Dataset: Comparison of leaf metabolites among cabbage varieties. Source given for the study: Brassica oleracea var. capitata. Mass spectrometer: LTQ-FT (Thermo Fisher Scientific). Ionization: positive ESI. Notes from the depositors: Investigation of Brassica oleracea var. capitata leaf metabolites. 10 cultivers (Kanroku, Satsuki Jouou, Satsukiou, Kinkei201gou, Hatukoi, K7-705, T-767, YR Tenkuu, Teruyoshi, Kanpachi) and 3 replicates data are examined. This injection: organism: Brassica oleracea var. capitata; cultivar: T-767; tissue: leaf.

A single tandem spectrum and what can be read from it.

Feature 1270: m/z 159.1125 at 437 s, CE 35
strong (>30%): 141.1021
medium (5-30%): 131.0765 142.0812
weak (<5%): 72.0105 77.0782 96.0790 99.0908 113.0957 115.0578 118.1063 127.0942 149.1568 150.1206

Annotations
1270 (159.1125): Ion formula C7H15N2O2+; adduct and structure open. Estimated probability 0.95.
Peaks: 141.1021 = C7H13N2O+ (H2O lost)
